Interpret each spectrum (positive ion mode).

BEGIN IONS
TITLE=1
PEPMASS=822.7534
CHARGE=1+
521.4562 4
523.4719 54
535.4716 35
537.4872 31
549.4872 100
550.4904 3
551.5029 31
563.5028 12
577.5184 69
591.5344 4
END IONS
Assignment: [M+NH4]+ of TG 48:1, C51H96O6 (rule-based lipid annotation). Eluted at 705 s. CE 23.
Annotated peaks: 521.4562 = C33H61O4+; 523.4719 = C33H63O4+; 535.4716 = C34H63O4+; 537.4872 = C34H65O4+; 549.4872 = C35H65O4+; 551.5029 = C35H67O4+; 563.5028 = C36H67O4+; 577.5184 = C37H69O4+

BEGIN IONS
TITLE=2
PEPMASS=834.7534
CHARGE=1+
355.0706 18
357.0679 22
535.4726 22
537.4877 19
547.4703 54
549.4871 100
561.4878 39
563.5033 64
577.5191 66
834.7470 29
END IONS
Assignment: triacylglycerol; TG 49:2; C52H96O6; [M+NH4]+. Eluted at 709 s. CE 23.
Annotated peaks: 535.4726 = C34H63O4+; 537.4877 = C34H65O4+; 547.4703 = C35H63O4+; 549.4871 = C35H65O4+; 561.4878 = C36H65O4+; 563.5033 = C36H67O4+; 577.5191 = C37H69O4+; 834.7470 = C52H100NO6+ precursor

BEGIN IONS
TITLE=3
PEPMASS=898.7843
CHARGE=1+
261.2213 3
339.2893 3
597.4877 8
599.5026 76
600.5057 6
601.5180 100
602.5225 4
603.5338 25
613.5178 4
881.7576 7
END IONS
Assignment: [M+NH4]+ of TG 54:5, C57H100O6 (rule-based lipid annotation). Only the total of carbons and double bonds is known. Eluted at 711 s. CE 23.
Annotated peaks: 597.4877 = C39H65O4+; 599.5026 = C39H67O4+; 601.5180 = C39H69O4+; 603.5338 = C39H71O4+; 613.5178 = C40H69O4+; 881.7576 = C57H101O6+

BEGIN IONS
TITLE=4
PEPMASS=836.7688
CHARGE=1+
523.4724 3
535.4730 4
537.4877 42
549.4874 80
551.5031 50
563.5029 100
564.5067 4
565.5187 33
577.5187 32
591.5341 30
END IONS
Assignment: [M+NH4]+ of TG 49:1, C52H98O6 (rule-based lipid annotation). Eluted at 718 s. CE 23.
Annotated peaks: 537.4877 = C34H65O4+; 549.4874 = C35H65O4+; 551.5031 = C35H67O4+; 563.5029 = C36H67O4+; 565.5187 = C36H69O4+; 577.5187 = C37H69O4+; 591.5341 = C38H71O4+

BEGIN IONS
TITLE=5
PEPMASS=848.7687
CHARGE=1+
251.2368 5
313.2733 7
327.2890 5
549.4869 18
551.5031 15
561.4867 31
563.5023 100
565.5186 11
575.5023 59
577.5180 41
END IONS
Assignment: triacylglycerol; TG 50:2; C53H98O6; [M+NH4]+. Eluted at 719 s. CE 23.
Annotated peaks: 251.2368 = C17H31O+; 313.2733 = C19H37O3+; 327.2890 = C20H39O3+; 549.4869 = C35H65O4+; 551.5031 = C35H67O4+; 561.4867 = C36H65O4+; 563.5023 = C36H67O4+; 565.5186 = C36H69O4+; 575.5023 = C37H67O4+; 577.5180 = C37H69O4+

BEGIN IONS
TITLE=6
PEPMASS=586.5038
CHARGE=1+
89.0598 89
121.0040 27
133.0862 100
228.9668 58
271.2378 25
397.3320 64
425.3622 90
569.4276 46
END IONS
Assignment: Tentative composition C34H68NO6+. Eluted at 727 s. CE 23.
Annotated peaks: 397.3320 = C24H45O4+; 425.3622 = C26H49O4+

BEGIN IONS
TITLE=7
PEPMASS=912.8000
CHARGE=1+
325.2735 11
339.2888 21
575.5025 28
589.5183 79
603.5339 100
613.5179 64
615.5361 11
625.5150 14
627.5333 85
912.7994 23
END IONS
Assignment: Level 3: TG 55:5 | C58H102O6 | [M+NH4]+. Eluted at 727 s. CE 23.
Annotated peaks: 325.2735 = C20H37O3+; 339.2888 = C21H39O3+; 575.5025 = C37H67O4+; 589.5183 = C38H69O4+; 603.5339 = C39H71O4+; 613.5179 = C40H69O4+; 615.5361 = C40H71O4+; 627.5333 = C41H71O4+; 912.7994 = C58H106NO6+ precursor

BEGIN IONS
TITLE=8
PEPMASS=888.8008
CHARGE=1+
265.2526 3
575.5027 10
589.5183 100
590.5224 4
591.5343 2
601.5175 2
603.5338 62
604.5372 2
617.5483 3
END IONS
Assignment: [M+NH4]+ of TG 53:3, C56H102O6 (rule-based lipid annotation). Eluted at 728 s. CE 23.
Annotated peaks: 575.5027 = C37H67O4+; 589.5183 = C38H69O4+; 603.5338 = C39H71O4+

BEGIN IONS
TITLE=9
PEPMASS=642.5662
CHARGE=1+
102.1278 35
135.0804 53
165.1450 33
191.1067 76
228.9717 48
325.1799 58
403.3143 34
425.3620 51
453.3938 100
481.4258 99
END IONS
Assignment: Composition C38H76NO6+; not identified further. Likely class: Glycerolipids. (p = 1.00). Eluted at 730 s. CE 23.
Annotated peaks: 135.0804 = C9H11O+; 191.1067 = C12H15O2+; 425.3620 = C26H49O4+; 453.3938 = C28H53O4+; 481.4258 = C30H57O4+

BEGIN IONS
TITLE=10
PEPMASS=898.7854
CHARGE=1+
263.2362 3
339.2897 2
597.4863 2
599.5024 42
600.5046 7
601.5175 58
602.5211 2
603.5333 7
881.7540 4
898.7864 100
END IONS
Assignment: Lipid: TG 54:5 (C57H100O6, [M+NH4]+). Sum composition; the individual chains are not resolved. Eluted at 731 s. CE 23.
Annotated peaks: 263.2362 = C18H31O+; 597.4863 = C39H65O4+; 599.5024 = C39H67O4+; 601.5175 = C39H69O4+; 603.5333 = C39H71O4+; 898.7864 = C57H104NO6+ precursor

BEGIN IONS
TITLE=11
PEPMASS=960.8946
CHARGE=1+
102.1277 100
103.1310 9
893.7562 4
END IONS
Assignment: Composition C61H118NO6+; not identified further. Likely class: Glycerolipids. (p = 0.91). Eluted at 734 s. CE 23.

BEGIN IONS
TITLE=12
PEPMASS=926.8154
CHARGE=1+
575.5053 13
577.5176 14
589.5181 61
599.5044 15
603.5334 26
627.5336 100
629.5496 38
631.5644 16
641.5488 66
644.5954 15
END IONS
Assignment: Lipid: TG 56:5 (C59H104O6, [M+NH4]+). Eluted at 735 s. CE 23.
Annotated peaks: 577.5176 = C37H69O4+; 589.5181 = C38H69O4+; 599.5044 = C39H67O4+; 603.5334 = C39H71O4+; 627.5336 = C41H71O4+; 629.5496 = C41H73O4+; 631.5644 = C41H75O4+; 641.5488 = C42H73O4+

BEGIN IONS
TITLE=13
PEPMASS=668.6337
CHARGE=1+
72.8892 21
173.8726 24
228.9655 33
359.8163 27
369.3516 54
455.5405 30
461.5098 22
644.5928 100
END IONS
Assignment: Fragments are those of a cholesteryl ester. Mass fits CE 18:1, C45H78O2, as [M+NH4]+. The chain is known only by its carbons and double bonds. Eluted at 737 s. CE 23.
Annotated peaks: 369.3516 = C27H45+

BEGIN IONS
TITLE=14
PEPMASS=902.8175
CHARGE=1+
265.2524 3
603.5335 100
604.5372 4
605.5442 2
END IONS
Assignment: [M+NH4]+ of TG 54:3, C57H104O6 (rule-based lipid annotation). Sum composition; the individual chains are not resolved. Eluted at 739 s. CE 23.
Annotated peaks: 603.5335 = C39H71O4+

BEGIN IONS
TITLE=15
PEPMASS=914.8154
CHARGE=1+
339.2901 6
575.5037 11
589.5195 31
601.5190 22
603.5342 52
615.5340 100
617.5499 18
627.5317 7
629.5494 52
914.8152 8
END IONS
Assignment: Lipid: TG 55:4 (C58H104O6, [M+NH4]+). Eluted at 739 s. CE 23.
Annotated peaks: 339.2901 = C21H39O3+; 575.5037 = C37H67O4+; 589.5195 = C38H69O4+; 601.5190 = C39H69O4+; 603.5342 = C39H71O4+; 615.5340 = C40H71O4+; 617.5499 = C40H73O4+; 629.5494 = C41H73O4+; 914.8152 = C58H108NO6+ precursor

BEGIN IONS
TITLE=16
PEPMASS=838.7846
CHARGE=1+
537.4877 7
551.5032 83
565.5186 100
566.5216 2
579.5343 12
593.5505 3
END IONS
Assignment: triacylglycerol; TG 49:0; C52H100O6; [M+NH4]+. Only the total of carbons and double bonds is known. Eluted at 740 s. CE 23.
Annotated peaks: 537.4877 = C34H65O4+; 551.5032 = C35H67O4+; 565.5186 = C36H69O4+; 579.5343 = C37H71O4+

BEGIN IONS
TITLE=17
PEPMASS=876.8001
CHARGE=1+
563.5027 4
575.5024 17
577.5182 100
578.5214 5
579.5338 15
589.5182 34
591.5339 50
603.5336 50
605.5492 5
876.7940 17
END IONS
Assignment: Lipid: TG 52:2 (C55H102O6, [M+NH4]+). Eluted at 744 s. CE 23.
Annotated peaks: 575.5024 = C37H67O4+; 577.5182 = C37H69O4+; 579.5338 = C37H71O4+; 589.5182 = C38H69O4+; 591.5339 = C38H71O4+; 603.5336 = C39H71O4+; 605.5492 = C39H73O4+; 876.7940 = C55H106NO6+ precursor

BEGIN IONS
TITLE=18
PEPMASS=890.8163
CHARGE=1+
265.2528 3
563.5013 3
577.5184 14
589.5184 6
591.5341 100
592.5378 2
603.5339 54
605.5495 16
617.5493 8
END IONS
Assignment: triacylglycerol; TG 53:2; C56H104O6; [M+NH4]+. Only the total of carbons and double bonds is known. Eluted at 747 s. CE 23.
Annotated peaks: 577.5184 = C37H69O4+; 589.5184 = C38H69O4+; 591.5341 = C38H71O4+; 603.5339 = C39H71O4+; 605.5495 = C39H73O4+; 617.5493 = C40H73O4+

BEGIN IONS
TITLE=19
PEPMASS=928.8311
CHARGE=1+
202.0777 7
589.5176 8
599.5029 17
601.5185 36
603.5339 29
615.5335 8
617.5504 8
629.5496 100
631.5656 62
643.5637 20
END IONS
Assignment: triacylglycerol; TG 56:4; C59H106O6; [M+NH4]+. Eluted at 750 s. CE 23.
Annotated peaks: 589.5176 = C38H69O4+; 599.5029 = C39H67O4+; 601.5185 = C39H69O4+; 603.5339 = C39H71O4+; 615.5335 = C40H71O4+; 617.5504 = C40H73O4+; 629.5496 = C41H73O4+; 631.5656 = C41H75O4+; 643.5637 = C42H75O4+

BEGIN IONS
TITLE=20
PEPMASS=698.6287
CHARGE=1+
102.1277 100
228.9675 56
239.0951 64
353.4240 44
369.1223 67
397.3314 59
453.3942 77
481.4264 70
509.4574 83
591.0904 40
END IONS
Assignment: Composition C42H84NO6+; not identified further. Likely class: Glycerolipids. (p = 0.99). Eluted at 753 s. CE 23.
Annotated peaks: 397.3314 = C24H45O4+; 453.3942 = C28H53O4+; 481.4264 = C30H57O4+; 509.4574 = C32H61O4+

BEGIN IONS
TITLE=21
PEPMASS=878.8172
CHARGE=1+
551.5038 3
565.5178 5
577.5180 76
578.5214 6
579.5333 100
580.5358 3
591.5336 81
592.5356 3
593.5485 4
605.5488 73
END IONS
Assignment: Lipid: TG 52:1 (C55H104O6, [M+NH4]+). Eluted at 754 s. CE 23.
Annotated peaks: 565.5178 = C36H69O4+; 577.5180 = C37H69O4+; 579.5333 = C37H71O4+; 591.5336 = C38H71O4+; 593.5485 = C38H73O4+; 605.5488 = C39H73O4+

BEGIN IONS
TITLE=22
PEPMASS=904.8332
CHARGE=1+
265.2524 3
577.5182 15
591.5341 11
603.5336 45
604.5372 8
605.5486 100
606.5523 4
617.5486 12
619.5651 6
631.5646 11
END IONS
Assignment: Level 3: TG 54:2 | C57H106O6 | [M+NH4]+. Only the total of carbons and double bonds is known. Eluted at 759 s. CE 23.
Annotated peaks: 577.5182 = C37H69O4+; 591.5341 = C38H71O4+; 603.5336 = C39H71O4+; 605.5486 = C39H73O4+; 617.5486 = C40H73O4+; 619.5651 = C40H75O4+; 631.5646 = C41H75O4+

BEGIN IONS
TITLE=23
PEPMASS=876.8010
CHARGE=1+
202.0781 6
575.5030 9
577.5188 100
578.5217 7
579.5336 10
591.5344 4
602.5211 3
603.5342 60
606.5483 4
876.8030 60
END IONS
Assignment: [M+NH4]+ of TG 52:2, C55H102O6 (rule-based lipid annotation). Sum composition; the individual chains are not resolved. Eluted at 765 s. CE 23.
Annotated peaks: 575.5030 = C37H67O4+; 577.5188 = C37H69O4+; 579.5336 = C37H71O4+; 603.5342 = C39H71O4+; 876.8030 = C55H106NO6+ precursor

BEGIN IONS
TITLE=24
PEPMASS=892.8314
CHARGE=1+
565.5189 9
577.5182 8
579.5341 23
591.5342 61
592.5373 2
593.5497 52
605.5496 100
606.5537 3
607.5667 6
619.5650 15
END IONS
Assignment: [M+NH4]+ of TG 53:1, C56H106O6 (rule-based lipid annotation). Sum composition; the individual chains are not resolved. Eluted at 768 s. CE 23.
Annotated peaks: 565.5189 = C36H69O4+; 577.5182 = C37H69O4+; 579.5341 = C37H71O4+; 591.5342 = C38H71O4+; 593.5497 = C38H73O4+; 605.5496 = C39H73O4+; 607.5667 = C39H75O4+; 619.5650 = C40H75O4+

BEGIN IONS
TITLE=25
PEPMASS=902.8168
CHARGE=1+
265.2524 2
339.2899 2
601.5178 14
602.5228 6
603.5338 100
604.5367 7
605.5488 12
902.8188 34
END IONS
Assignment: Lipid: TG 54:3 (C57H104O6, [M+NH4]+). Eluted at 770 s. CE 23.
Annotated peaks: 601.5178 = C39H69O4+; 603.5338 = C39H71O4+; 605.5488 = C39H73O4+; 902.8188 = C57H108NO6+ precursor

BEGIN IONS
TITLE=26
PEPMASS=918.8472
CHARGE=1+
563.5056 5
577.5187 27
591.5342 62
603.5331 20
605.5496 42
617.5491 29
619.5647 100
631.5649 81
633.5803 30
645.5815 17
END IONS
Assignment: Lipid: TG 55:2 (C58H108O6, [M+NH4]+). Only the total of carbons and double bonds is known. Eluted at 773 s. CE 23.
Annotated peaks: 577.5187 = C37H69O4+; 591.5342 = C38H71O4+; 603.5331 = C39H71O4+; 605.5496 = C39H73O4+; 617.5491 = C40H73O4+; 619.5647 = C40H75O4+; 631.5649 = C41H75O4+; 633.5803 = C41H77O4+; 645.5815 = C42H77O4+

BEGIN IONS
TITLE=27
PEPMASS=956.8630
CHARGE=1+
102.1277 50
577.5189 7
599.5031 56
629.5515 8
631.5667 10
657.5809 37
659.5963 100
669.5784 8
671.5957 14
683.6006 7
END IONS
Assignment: Composition C61H114NO6+; not identified further. Likely class: Glycerolipids. (p = 0.99). Eluted at 775 s. CE 23.
Annotated peaks: 577.5189 = C37H69O4+; 599.5031 = C39H67O4+; 629.5515 = C41H73O4+; 631.5667 = C41H75O4+; 657.5809 = C43H77O4+; 659.5963 = C43H79O4+; 671.5957 = C44H79O4+

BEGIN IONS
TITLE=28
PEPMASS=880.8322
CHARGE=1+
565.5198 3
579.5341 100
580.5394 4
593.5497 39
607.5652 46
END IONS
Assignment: triacylglycerol; TG 52:0; C55H106O6; [M+NH4]+. Eluted at 776 s. CE 23.
Annotated peaks: 579.5341 = C37H71O4+; 593.5497 = C38H73O4+; 607.5652 = C39H75O4+

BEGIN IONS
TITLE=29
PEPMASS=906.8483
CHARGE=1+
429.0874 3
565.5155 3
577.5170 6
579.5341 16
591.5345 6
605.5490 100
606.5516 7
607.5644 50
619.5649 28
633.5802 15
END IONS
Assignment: Level 3: TG 54:1 | C57H108O6 | [M+NH4]+. Sum composition; the individual chains are not resolved. Eluted at 780 s. CE 23.
Annotated peaks: 577.5170 = C37H69O4+; 579.5341 = C37H71O4+; 591.5345 = C38H71O4+; 605.5490 = C39H73O4+; 607.5644 = C39H75O4+; 619.5649 = C40H75O4+; 633.5802 = C41H77O4+

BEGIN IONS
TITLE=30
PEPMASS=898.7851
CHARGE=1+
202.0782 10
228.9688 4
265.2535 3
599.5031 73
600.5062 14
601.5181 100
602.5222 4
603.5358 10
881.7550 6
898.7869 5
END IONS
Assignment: Ion C57H104NO6+, likely [M+NH4]+ of C57H100O6; structure open. Likely class: Glycerolipids. (p = 0.98). Eluted at 782 s. CE 23.
Annotated peaks: 599.5031 = C39H67O4+; 601.5181 = C39H69O4+; 603.5358 = C39H71O4+; 898.7869 = C57H104NO6+ precursor

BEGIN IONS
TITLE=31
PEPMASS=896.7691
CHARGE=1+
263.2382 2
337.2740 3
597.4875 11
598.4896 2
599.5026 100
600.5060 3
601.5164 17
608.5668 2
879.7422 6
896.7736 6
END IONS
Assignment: Lipid: TG 54:6 (C57H98O6, [M+NH4]+). Eluted at 783 s. CE 23.
Annotated peaks: 597.4875 = C39H65O4+; 599.5026 = C39H67O4+; 879.7422 = C57H99O6+; 896.7736 = C57H102NO6+ precursor

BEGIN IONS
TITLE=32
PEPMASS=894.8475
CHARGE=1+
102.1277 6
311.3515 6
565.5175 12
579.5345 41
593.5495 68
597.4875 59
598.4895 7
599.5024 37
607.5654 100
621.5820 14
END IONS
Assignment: Lipid: TG 53:0 (C56H108O6, [M+NH4]+). Eluted at 791 s. CE 23.
Annotated peaks: 102.1277 = C6H16N+; 565.5175 = C36H69O4+; 579.5345 = C37H71O4+; 593.5495 = C38H73O4+; 607.5654 = C39H75O4+; 621.5820 = C40H77O4+

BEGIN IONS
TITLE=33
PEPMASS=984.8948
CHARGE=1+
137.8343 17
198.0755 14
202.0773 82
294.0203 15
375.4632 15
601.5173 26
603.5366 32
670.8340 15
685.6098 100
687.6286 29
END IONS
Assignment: [M+NH4]+ of TG 60:4, C63H114O6 (rule-based lipid annotation). Eluted at 795 s. CE 23.
Annotated peaks: 198.0755 = C9H12NO4+; 202.0773 = C16H10+•; 601.5173 = C39H69O4+; 603.5366 = C39H71O4+; 687.6286 = C45H83O4+

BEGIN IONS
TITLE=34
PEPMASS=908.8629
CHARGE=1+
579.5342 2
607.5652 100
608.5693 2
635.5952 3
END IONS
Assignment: Lipid: TG 54:0 (C57H110O6, [M+NH4]+). Eluted at 800 s. CE 23.
Annotated peaks: 607.5652 = C39H75O4+

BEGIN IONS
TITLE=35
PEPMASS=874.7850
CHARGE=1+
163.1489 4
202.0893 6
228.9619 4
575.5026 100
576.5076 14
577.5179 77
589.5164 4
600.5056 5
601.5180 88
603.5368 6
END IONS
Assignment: Level 3: TG 52:3 | C55H100O6 | [M+NH4]+. Eluted at 804 s. CE 23.
Annotated peaks: 575.5026 = C37H67O4+; 577.5179 = C37H69O4+; 601.5180 = C39H69O4+

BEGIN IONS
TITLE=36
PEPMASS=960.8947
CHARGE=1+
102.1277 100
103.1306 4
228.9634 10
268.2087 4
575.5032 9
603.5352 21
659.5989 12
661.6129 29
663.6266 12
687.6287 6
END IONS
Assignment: Composition C61H118NO6+; not identified further. Likely class: Glycerolipids. (p = 0.96). Eluted at 815 s. CE 23.
Annotated peaks: 575.5032 = C37H67O4+; 603.5352 = C39H71O4+; 659.5989 = C43H79O4+; 661.6129 = C43H81O4+; 663.6266 = C43H83O4+; 687.6287 = C45H83O4+

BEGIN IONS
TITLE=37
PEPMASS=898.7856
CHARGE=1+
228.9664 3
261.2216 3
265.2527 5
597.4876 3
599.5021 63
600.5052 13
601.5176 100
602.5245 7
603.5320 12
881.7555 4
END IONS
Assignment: Ion C57H104NO6+, likely [M+NH4]+ of C57H100O6; structure open. Likely class: Glycerolipids. (p = 0.96). Eluted at 815 s. CE 23.
Annotated peaks: 265.2527 = C18H33O+; 599.5021 = C39H67O4+; 601.5176 = C39H69O4+

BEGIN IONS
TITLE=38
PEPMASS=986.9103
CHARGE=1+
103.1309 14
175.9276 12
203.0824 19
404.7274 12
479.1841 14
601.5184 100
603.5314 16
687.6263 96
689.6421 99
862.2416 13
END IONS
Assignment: Level 3: TG 60:3 | C63H116O6 | [M+NH4]+. Eluted at 818 s. CE 23.
Annotated peaks: 601.5184 = C39H69O4+; 687.6263 = C45H83O4+; 689.6421 = C45H85O4+

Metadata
Source: Homo sapiens
Acquired on: Thermo Orbitrap Exploris 240
Study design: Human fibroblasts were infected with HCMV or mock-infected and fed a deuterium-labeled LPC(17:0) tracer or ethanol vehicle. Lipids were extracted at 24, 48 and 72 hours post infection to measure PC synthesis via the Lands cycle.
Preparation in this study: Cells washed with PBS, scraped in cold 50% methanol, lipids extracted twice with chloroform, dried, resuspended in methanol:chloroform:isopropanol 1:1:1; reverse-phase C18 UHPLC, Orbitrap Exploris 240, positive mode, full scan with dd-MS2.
Material: cultured fibroblast cells
Treatment: mock infection
Time: 72 hours post infection
Strain: HFF-hTERT fibroblasts
Project: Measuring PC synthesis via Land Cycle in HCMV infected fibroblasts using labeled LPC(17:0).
